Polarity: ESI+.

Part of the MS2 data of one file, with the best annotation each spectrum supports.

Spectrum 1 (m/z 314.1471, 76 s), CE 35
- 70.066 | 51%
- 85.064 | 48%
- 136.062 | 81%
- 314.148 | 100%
C15H21N3NaO3+; most likely C15H21N3O3 as [M+Na]+. No structure assigned. This ion alone may not settle the call. Confidence 0.90.

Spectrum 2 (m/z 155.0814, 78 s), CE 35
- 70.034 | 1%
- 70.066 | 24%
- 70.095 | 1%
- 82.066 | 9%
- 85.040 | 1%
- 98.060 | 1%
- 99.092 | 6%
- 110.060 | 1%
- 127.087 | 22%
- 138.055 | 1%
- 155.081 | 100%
[M+H]+ of C7H10N2O2: Cyclo-prolylglycine, O=C1NCC(=O)N2CCCC12, or an isomer much like it. Confidence 0.92.
Structure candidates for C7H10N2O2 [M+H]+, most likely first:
  Cyclo-prolylglycine, O=C1NCC(=O)N2CCCC12, p=0.92
  none of these, p=0.08

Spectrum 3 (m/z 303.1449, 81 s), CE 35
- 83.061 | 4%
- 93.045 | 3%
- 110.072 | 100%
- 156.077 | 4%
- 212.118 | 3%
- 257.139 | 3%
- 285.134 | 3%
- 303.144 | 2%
C15H19N4O3+; most likely C15H18N4O3 as [M+H]+. No structure assigned. Likely class: Carboxylic acids and derivatives. Confidence 1.00.
Structure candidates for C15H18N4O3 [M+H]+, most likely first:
  Histidinyl-Phenylalanine, NC(Cc1cnc[nH]1)C(=O)NC(Cc1ccccc1)C(=O)O, p=0.19
  Phe-his, NC(Cc1ccccc1)C(=O)NC(Cc1cnc[nH]1)C(=O)O, p=0.04
  none of these, p=0.77

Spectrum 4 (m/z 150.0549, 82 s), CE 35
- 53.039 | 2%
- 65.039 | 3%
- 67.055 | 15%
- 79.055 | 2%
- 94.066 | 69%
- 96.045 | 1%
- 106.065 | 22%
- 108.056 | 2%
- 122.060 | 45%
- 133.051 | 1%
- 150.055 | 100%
Composition C8H8NO2+; not identified further. Confidence 1.00.
Structure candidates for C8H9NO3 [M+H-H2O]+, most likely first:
  Pyridoxal, Cc1ncc(CO)c(C=O)c1O, p=0.30
  none of these, p=0.70

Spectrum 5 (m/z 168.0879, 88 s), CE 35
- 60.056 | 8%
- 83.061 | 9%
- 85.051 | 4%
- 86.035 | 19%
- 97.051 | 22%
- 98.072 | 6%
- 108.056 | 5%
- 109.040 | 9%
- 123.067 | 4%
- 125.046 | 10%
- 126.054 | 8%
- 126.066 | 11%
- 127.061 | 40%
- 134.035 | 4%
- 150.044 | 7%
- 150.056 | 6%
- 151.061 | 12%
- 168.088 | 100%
Composition C6H10N5O+; not identified further. Possibly formed in the source. Confidence 1.00.

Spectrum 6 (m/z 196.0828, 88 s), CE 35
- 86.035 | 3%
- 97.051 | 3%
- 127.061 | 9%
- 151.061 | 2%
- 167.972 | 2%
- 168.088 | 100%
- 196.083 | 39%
C7H10N5O2+; most likely C7H9N5O2 as [M+H]+. No structure assigned. Confidence 0.92.
Structure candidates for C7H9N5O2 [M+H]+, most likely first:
  2-amino-7-methyl-3,5,7,8-tetrahydropteridine-4,6-dione, CC1Nc2nc(N)[nH]c(=O)c2NC1=O, p=0.44
  2-amino-6-methyl-3,5,6,8-tetrahydropteridine-4,7-dione, CC1Nc2c(nc(N)[nH]c2=O)NC1=O, p=0.08
  Nc1nc2c(c(=O)[nH]1)NC(C=O)CN2, p=0.06
  none of these, p=0.42

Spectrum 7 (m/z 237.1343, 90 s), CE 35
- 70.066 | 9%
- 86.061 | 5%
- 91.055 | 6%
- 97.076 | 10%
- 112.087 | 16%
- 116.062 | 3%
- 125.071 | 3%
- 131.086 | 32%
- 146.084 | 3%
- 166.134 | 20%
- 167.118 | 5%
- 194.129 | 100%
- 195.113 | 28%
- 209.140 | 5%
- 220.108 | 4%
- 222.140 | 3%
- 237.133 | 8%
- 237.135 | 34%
Best ion formula, uncertain: C11H17N4O2+. Confidence 0.81.

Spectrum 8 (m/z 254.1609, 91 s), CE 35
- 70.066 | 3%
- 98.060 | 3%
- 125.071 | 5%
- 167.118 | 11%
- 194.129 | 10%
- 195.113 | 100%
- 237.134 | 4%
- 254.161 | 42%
Composition C11H20N5O2+; not identified further. Likely class: Carboxylic acids and derivatives. Confidence 1.00.

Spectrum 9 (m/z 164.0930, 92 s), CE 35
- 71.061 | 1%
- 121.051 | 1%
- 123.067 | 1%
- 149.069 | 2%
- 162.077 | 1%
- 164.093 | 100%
Composition C7H10N5+; not identified further. Confidence 0.99.

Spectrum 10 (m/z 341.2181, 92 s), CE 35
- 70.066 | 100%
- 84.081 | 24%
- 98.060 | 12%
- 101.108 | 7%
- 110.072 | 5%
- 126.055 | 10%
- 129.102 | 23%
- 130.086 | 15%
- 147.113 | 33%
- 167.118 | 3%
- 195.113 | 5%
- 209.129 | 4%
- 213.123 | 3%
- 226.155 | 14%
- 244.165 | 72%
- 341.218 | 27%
Level 2: prolylprolyllysine | C16H28N4O4 | [M+H]+ | NCCCCC(NC(=O)C1CCCN1C(=O)C1CCCN1)C(=O)O

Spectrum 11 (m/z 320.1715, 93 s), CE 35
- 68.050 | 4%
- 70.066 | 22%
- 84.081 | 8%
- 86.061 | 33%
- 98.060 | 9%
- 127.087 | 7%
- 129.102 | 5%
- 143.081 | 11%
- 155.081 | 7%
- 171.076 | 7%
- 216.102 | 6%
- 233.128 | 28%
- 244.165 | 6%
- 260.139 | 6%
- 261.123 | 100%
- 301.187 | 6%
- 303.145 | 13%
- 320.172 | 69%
Composition C15H22N5O3+; not identified further. Confidence 0.98.

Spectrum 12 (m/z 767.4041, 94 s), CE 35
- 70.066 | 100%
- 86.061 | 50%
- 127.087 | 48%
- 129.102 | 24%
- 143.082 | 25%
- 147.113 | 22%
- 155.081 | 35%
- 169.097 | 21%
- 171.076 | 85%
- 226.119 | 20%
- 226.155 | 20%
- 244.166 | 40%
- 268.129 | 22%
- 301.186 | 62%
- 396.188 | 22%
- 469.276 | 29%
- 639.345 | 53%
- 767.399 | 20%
C33H55N10O11+; most likely C33H54N10O11 as [M+H]+. No structure assigned. Likely class: Polypeptides. Confidence 0.91.

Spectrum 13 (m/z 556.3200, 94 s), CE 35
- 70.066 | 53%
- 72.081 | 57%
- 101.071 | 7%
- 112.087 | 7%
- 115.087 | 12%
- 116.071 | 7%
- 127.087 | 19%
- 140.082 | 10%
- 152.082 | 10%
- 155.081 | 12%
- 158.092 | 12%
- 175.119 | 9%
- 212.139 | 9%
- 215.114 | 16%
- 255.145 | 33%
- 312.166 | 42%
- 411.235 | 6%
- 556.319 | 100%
C23H42N9O7+; most likely C23H41N9O7 as [M+H]+. No structure assigned. Likely class: Polypeptides. Confidence 0.98.

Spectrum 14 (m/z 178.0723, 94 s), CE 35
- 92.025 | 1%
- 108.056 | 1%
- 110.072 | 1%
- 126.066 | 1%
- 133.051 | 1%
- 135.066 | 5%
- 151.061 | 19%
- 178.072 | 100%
C7H8N5O+; most likely C7H7N5O as [M+H]+. No structure assigned. Confidence 0.95.
Structure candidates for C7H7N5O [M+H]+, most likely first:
  2-Amino-4-hydroxypteridine, Cc1cnc2[nH]c(=N)nc(O)c2n1, p=0.12
  2-amino-7-methylpteridin-4-ol, Cc1cnc2c(O)nc(N)nc2n1, p=0.04
  none of these, p=0.84

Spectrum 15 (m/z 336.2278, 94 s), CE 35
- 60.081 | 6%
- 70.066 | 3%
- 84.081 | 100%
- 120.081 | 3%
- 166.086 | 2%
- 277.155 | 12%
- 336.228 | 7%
C18H30N3O3+; most likely C18H30N3O3 as [M]+. No structure assigned. Confidence 0.93.
Structure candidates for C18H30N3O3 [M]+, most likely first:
  C[N+](C)(C)CCCCC(N)C(=O)NC(Cc1ccccc1)C(=O)O (in silico), p=0.21
  none of these, p=0.79

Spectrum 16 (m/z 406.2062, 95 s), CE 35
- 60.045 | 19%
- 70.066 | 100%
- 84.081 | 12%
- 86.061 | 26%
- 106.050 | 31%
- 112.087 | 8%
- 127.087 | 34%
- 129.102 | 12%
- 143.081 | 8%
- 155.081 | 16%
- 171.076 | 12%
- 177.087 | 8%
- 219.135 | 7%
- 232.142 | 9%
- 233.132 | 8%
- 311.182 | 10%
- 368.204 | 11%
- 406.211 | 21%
Composition C17H29N5NaO5+; not identified further. This ion alone may not settle the call. Confidence 0.94.

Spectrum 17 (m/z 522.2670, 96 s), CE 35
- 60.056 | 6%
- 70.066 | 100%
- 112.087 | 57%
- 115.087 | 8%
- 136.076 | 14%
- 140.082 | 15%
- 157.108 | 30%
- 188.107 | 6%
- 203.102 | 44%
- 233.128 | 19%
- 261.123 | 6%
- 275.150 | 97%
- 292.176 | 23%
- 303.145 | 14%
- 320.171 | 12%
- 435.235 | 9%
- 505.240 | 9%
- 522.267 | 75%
C23H36N7O7+; most likely C23H35N7O7 as [M+H]+. No structure assigned. Confidence 1.00.
Structure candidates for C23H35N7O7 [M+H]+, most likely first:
  N=C(N)NCCCC(N)C(=O)NC(Cc1ccc(O)cc1)C(=O)N1CCCC1C(=O)NC(CO)C(=O)O (in silico), p=0.17
  none of these, p=0.83

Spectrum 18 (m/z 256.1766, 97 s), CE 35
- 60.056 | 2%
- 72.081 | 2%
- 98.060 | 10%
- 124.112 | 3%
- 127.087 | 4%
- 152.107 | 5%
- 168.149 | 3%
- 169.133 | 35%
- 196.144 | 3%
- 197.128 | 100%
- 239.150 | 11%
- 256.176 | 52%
C11H22N5O2+; most likely C11H21N5O2 as [M+H]+. No structure assigned. Confidence 0.97.
Structure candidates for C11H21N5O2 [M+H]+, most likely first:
  CC(C)C1NC(=O)C(CCCNC(=N)N)NC1=O (in silico), p=0.18
  none of these, p=0.82

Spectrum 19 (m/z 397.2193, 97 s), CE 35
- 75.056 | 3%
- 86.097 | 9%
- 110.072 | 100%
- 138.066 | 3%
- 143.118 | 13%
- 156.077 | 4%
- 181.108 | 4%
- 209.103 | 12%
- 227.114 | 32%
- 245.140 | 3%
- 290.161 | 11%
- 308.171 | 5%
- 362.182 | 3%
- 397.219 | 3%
C17H29N6O5+; most likely C17H28N6O5 as [M+H]+. No structure assigned. Likely class: Polypeptides. Confidence 1.00.
Structure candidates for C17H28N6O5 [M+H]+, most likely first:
  CC(C)CC(NC(=O)CN)C(=O)NC(Cc1cnc[nH]1)C(=O)NC(C)C(=O)O (in silico), p=0.12
  CCC(C)C(NC(=O)CN)C(=O)NC(Cc1cnc[nH]1)C(=O)NC(C)C(=O)O (in silico), p=0.10
  none of these, p=0.78

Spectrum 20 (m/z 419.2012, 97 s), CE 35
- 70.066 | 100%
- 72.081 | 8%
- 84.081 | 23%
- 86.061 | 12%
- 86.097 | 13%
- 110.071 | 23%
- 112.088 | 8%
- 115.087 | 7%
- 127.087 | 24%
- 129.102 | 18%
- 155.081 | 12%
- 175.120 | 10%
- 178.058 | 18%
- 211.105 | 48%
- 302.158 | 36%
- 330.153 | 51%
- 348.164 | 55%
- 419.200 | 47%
C17H28N6NaO5+; most likely C17H28N6O5 as [M+Na]+. No structure assigned. Likely class: Polypeptides. This ion alone may not settle the call. Confidence 0.93.
